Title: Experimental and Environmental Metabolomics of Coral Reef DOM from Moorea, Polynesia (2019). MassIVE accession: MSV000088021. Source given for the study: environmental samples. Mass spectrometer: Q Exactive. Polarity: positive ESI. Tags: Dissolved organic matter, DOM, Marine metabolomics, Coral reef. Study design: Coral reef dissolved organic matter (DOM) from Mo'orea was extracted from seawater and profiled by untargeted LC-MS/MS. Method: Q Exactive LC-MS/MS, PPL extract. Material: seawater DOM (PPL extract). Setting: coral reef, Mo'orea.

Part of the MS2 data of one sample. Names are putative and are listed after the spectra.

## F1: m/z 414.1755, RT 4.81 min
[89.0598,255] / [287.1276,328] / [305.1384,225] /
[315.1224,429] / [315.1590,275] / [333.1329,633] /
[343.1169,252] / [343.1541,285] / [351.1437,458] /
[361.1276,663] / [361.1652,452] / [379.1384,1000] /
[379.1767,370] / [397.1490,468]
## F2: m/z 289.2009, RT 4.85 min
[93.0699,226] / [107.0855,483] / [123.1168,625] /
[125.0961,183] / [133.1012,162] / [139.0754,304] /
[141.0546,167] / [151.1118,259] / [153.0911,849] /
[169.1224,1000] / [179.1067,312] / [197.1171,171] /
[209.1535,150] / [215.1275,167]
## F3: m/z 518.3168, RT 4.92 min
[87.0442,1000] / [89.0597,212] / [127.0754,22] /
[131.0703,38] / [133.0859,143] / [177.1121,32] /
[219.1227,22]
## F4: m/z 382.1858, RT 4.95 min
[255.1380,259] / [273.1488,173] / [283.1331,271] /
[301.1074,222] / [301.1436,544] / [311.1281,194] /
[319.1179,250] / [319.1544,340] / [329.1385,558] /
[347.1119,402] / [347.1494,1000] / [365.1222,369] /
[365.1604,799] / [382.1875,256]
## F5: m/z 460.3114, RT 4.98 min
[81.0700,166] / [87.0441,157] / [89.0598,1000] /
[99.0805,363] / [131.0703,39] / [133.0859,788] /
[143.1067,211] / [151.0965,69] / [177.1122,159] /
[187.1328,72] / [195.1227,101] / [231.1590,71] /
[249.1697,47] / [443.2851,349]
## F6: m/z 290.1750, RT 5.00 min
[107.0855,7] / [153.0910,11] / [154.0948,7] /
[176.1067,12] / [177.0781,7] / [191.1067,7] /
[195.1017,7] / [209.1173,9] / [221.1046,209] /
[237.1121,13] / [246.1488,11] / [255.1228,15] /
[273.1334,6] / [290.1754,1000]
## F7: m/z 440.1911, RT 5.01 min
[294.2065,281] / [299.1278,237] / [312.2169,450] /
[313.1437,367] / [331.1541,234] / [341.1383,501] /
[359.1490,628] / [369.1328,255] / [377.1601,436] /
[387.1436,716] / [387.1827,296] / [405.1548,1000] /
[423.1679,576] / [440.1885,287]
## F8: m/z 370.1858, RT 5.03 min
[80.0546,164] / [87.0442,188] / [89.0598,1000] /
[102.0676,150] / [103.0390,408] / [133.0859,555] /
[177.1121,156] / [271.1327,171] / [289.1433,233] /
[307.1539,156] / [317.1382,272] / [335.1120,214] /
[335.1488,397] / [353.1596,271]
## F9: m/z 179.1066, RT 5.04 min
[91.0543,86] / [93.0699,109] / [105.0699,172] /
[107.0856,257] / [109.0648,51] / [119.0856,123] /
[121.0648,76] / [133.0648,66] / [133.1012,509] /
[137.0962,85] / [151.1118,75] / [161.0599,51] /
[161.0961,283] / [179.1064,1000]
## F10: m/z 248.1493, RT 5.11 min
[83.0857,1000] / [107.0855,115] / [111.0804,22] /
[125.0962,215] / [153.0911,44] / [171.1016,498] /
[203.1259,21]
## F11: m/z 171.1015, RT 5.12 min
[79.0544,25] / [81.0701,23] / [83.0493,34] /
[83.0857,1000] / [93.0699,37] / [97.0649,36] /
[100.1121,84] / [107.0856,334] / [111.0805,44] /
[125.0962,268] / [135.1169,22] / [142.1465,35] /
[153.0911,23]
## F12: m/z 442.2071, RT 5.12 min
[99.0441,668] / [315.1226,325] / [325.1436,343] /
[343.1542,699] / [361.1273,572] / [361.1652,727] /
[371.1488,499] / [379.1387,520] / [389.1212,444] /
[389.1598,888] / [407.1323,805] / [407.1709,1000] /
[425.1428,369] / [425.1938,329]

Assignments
F1 (414.1755): C19H28NO9+; most likely C19H24O9 as [M+NH4]+. No structure assigned.
Annotated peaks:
- 397.1490 C19H25O9+
- 379.1384 C19H23O8+
- 361.1276 C19H21O7+
- 351.1437 C18H23O7+
- 343.1169 C19H19O6+
- 333.1329 C18H21O6+
- 315.1224 C18H19O5+
- 305.1384 C17H21O5+
- 287.1276 C17H19O4+
- 89.0598 C4H9O2+
F2 (289.2009): C15H29O5+; most likely C15H28O5 as [M+H]+. No structure assigned.
Annotated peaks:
- 215.1275 C11H19O4+
- 209.1535 C13H21O2+
- 169.1224 C10H17O2+
- 153.0911 C9H13O2+
- 151.1118 C10H15O+
- 141.0546 C7H9O3+
- 139.0754 C8H11O2+
- 133.1012 C10H13+
- 125.0961 C8H13O+
- 123.1168 C9H15+
- 107.0855 C8H11+
- 93.0699 C7H9+
F3 (518.3168): C22H48NO12+; most likely C22H44O12 as [M+NH4]+. No structure assigned. Likely class: Carboxylic acids and derivatives.
Ranked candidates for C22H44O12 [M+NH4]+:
- 0.21 CC(=O)OCCOCCOCCOCCOCCOCCOCCOCCOCCOCCO (in silico)
- 0.03 COC(=O)CCOCCOCCOCCOCCOCCOCCOCCOCCOCCO
- 0.76 none of these
Annotated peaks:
- 133.0859 C6H13O3+
- 89.0597 C4H9O2+
- 87.0442 C4H7O2+
F4 (382.1858): Ion formula C19H28NO7+; adduct and structure open.
Annotated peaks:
- 382.1875 C19H28NO7+ precursor
- 365.1604 C19H25O7+
- 347.1494 C19H23O6+
- 329.1385 C19H21O5+
- 319.1544 C18H23O5+
- 319.1179 C17H19O6+
- 311.1281 C19H19O4+
- 301.1436 C18H21O4+
- 301.1074 C17H17O5+
- 283.1331 C18H19O3+
- 273.1488 C17H21O3+
- 255.1380 C17H19O2+
F5 (460.3114): C20H46NO10+; most likely C20H42O10 as [M+NH4]+. No structure assigned. Likely class: Organooxygen compounds.
Annotated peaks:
- 443.2851 C20H43O10+
- 249.1697 C12H25O5+
- 231.1590 C12H23O4+
- 195.1227 C8H19O5+
- 187.1328 C10H19O3+
- 177.1122 C8H17O4+
- 151.0965 C6H15O4+
- 143.1067 C8H15O2+
- 133.0859 C6H13O3+
- 99.0805 C6H11O+
- 89.0598 C4H9O2+
- 87.0441 C4H7O2+
- 81.0700 C6H9+
F6 (290.1750): Tentative composition C17H24NO3+. This ion alone may not settle the call.
Annotated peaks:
- 290.1754 C17H24NO3+ precursor
- 246.1488 C15H20NO2+
- 221.1046 C12H15NO3+•
- 209.1173 C12H17O3+
- 176.1067 C11H14NO+
- 153.0910 C9H13O2+
F7 (440.1911): Ion formula C21H30NO9+; adduct and structure open.
Annotated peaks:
- 440.1885 C21H30NO9+ precursor
- 405.1548 C21H25O8+
- 387.1436 C21H23O7+
- 377.1601 C20H25O7+
- 369.1328 C21H21O6+
- 359.1490 C20H23O6+
- 341.1383 C20H21O5+
- 331.1541 C19H23O5+
- 313.1437 C19H21O4+
- 299.1278 C18H19O4+
- 294.2065 C17H28NO3+
F8 (370.1858): C18H28NO7+; most likely C18H24O7 as [M+NH4]+. No structure assigned.
Annotated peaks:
- 353.1596 C18H25O7+
- 335.1488 C18H23O6+
- 317.1382 C18H21O5+
- 307.1539 C17H23O5+
- 289.1433 C17H21O4+
- 271.1327 C17H19O3+
- 177.1121 C8H17O4+
- 133.0859 C6H13O3+
- 103.0390 C4H7O3+
- 89.0598 C4H9O2+
- 87.0442 C4H7O2+
F9 (179.1066): Ion formula C11H15O2+; adduct and structure open.
Annotated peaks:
- 179.1064 C11H15O2+ precursor
- 161.0961 C11H13O+
- 151.1118 C10H15O+
- 137.0962 C9H13O+
- 133.1012 C10H13+
- 133.0648 C9H9O+
- 121.0648 C8H9O+
- 119.0856 C9H11+
- 109.0648 C7H9O+
- 107.0856 C8H11+
- 105.0699 C8H9+
- 93.0699 C7H9+
- 91.0543 C7H7+
F10 (248.1493): C11H22NO5+; most likely C11H18O5 as [M+NH4]+. No structure assigned.
Annotated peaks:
- 171.1016 C9H15O3+
- 153.0911 C9H13O2+
- 125.0962 C8H13O+
- 107.0855 C8H11+
- 83.0857 C6H11+
F11 (171.1015): Ion formula C9H15O3+; adduct and structure open. Likely class: Lactones. May be an in-source fragment of F10.
Annotated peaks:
- 125.0962 C8H13O+
- 111.0805 C7H11O+
- 107.0856 C8H11+
- 83.0857 C6H11+
F12 (442.2071): C21H32NO9+; most likely C21H28O9 as [M+NH4]+. No structure assigned.
Annotated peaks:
- 407.1709 C21H27O8+
- 389.1598 C21H25O7+
- 379.1387 C19H23O8+
- 371.1488 C21H23O6+
- 361.1652 C20H25O6+
- 343.1542 C20H23O5+
- 325.1436 C20H21O4+
- 315.1226 C18H19O5+
- 99.0441 C5H7O2+
